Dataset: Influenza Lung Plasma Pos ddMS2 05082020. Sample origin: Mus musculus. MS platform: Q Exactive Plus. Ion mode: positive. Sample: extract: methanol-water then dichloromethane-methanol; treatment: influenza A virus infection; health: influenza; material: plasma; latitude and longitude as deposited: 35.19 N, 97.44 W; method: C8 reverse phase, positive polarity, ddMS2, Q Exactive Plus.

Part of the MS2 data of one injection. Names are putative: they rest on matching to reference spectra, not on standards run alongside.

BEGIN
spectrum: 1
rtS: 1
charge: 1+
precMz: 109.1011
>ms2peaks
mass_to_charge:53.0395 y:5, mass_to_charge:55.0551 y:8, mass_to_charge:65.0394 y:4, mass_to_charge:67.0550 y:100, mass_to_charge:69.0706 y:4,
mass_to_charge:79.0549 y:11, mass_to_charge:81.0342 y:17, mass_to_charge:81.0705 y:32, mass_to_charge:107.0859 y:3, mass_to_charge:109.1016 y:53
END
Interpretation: Ion formula C8H13+; adduct and structure open. (p = 1.00)

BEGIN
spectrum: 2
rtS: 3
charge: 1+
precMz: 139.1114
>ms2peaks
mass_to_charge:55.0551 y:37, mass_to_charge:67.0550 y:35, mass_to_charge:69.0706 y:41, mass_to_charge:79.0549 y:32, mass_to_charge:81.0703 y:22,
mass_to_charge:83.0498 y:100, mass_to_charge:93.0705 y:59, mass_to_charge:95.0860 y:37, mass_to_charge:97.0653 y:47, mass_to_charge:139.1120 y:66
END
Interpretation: Ion formula C9H15O+; adduct and structure open. (p = 1.00)

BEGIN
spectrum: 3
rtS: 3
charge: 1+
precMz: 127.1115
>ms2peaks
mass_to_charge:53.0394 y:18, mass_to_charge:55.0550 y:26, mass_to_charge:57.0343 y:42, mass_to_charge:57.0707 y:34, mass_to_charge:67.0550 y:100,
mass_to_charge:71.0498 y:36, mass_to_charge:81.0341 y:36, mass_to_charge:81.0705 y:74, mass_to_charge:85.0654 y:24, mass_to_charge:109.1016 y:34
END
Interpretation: Ion formula C8H15O+; adduct and structure open. (p = 1.00)

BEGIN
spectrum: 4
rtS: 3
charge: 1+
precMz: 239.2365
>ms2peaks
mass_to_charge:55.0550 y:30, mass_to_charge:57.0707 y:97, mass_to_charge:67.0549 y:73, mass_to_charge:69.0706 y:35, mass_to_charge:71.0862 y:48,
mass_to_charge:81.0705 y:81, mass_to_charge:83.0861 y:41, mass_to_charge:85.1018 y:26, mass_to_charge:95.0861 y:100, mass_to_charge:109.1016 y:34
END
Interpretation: Ion formula C16H31O+; adduct and structure open. (p = 1.00)

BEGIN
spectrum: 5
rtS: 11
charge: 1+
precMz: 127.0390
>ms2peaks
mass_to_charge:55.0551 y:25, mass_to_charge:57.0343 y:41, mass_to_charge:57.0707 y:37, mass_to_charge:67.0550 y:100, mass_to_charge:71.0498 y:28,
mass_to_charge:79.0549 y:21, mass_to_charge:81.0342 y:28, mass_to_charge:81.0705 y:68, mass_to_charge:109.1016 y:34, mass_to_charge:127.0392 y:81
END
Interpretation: Ion formula C6H7O3+; adduct and structure open. (p = 1.00)

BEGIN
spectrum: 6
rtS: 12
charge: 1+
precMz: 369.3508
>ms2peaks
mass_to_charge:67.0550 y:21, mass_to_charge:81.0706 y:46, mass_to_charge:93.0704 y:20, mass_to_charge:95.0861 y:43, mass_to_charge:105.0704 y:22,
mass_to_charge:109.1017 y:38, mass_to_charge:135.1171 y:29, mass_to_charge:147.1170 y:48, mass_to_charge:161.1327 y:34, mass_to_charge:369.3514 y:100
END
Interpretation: Ion formula C27H45+; adduct and structure open. (p = 1.00)

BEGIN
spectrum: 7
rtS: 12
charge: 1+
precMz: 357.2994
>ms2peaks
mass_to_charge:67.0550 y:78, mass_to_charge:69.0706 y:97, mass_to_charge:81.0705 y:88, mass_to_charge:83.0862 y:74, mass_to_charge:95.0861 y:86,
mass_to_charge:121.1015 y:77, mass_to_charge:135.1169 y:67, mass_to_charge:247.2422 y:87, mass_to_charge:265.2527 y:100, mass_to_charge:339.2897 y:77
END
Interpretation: Lipid MG 18:1 (C21H40O4, [M+H]+), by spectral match.

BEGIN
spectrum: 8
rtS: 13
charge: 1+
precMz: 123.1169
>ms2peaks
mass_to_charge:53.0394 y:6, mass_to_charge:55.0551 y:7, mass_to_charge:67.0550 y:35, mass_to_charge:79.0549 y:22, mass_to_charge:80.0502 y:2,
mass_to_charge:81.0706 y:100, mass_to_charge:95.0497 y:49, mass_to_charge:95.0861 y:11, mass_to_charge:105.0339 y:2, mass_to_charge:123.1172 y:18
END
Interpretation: Ion formula C9H15+; adduct and structure open. (p = 0.98)

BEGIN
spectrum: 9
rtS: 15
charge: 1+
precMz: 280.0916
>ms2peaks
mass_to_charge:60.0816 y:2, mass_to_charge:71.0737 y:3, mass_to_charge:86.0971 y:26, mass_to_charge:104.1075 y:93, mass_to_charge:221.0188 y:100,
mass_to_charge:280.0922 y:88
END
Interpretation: [M+Na]+, C8H20NO6P, C[N+](C)(C)CCOP(=O)([O-])OCC(O)CO, Glycero-3-phosphocholine [level 2]

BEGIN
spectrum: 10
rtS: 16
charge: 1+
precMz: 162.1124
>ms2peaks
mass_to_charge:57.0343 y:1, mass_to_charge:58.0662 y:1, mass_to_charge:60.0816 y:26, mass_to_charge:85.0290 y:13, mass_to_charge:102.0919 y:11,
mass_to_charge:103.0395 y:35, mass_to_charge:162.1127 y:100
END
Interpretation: Ion formula C7H16NO3+; adduct and structure open. (p = 1.00)

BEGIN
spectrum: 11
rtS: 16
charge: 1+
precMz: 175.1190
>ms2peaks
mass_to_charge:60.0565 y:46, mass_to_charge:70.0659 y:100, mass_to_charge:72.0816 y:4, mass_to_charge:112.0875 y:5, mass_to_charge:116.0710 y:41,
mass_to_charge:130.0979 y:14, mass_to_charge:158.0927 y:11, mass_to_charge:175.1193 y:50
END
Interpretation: Neutral formula C6H14N4O2 ([M+H]+); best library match Arginine, SMILES N=C(N)NCCCC(N)C(=O)O. Isomers are not excluded.

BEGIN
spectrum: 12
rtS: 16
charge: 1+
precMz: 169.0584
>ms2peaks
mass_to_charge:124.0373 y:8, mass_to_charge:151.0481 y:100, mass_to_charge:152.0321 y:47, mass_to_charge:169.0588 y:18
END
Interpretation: [M+Na]+ of C5H10N2O3: Glutamine, NC(=O)CCC(N)C(=O)O. (p = 0.94).
Chance of each structure for C5H10N2O3 [M+Na]+: 94% Glutamine, NC(=O)CCC(N)C(=O)O; 6% other

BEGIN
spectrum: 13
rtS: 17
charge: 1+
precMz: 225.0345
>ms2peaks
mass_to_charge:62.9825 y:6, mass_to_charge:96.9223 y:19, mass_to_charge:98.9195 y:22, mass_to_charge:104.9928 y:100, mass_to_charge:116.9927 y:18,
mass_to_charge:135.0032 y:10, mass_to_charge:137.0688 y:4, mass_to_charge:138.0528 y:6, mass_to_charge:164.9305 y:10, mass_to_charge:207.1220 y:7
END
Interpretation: No annotation.

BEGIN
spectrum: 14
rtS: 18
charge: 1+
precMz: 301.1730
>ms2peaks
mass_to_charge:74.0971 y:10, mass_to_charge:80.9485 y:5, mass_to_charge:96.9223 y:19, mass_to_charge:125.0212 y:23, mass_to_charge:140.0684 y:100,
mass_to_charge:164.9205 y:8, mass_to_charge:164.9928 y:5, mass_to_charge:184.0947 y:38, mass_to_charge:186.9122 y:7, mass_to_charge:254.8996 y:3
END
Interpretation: No annotation.

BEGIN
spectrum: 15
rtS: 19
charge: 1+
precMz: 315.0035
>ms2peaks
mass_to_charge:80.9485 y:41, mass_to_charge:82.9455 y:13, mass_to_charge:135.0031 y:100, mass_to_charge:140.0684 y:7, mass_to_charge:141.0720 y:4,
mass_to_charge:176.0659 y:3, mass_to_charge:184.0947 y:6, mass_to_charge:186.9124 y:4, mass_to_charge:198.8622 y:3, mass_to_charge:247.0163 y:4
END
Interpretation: No annotation.

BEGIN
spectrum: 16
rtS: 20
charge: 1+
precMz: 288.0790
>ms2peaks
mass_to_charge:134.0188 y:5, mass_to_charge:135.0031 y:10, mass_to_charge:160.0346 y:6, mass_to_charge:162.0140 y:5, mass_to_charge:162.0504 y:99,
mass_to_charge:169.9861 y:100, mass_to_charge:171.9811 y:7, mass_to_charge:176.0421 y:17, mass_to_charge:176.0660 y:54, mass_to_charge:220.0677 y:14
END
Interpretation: Unassigned.

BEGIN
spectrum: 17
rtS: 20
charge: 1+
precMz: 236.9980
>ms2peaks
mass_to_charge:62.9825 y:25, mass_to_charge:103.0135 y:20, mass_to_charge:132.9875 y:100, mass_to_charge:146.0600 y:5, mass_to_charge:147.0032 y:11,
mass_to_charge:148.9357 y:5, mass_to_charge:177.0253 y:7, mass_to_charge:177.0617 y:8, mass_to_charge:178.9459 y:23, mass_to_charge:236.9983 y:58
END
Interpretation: Not annotated.

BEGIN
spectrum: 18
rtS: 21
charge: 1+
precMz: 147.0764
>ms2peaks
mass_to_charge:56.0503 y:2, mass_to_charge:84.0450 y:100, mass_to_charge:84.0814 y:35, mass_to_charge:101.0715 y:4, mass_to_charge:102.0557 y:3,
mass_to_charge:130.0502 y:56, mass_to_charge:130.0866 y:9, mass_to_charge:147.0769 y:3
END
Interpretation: Neutral formula C5H10N2O3 ([M+H]+); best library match Glutamine, SMILES N=C(O)CCC(N)C(=O)O. Stereochemistry is not determined.

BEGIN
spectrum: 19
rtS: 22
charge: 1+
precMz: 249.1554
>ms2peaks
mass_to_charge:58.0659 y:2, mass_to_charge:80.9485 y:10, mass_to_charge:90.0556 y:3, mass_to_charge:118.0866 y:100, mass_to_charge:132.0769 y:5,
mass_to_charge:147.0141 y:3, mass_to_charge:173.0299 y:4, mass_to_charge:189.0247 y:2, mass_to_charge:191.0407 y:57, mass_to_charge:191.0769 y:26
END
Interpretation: Not annotated.

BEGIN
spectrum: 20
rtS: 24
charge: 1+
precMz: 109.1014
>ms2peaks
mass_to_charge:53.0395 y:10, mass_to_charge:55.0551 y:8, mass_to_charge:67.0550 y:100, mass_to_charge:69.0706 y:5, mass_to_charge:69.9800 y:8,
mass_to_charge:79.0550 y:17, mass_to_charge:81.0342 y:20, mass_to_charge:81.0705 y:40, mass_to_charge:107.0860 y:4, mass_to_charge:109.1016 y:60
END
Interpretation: Ion formula C8H13+; adduct and structure open. (p = 1.00)
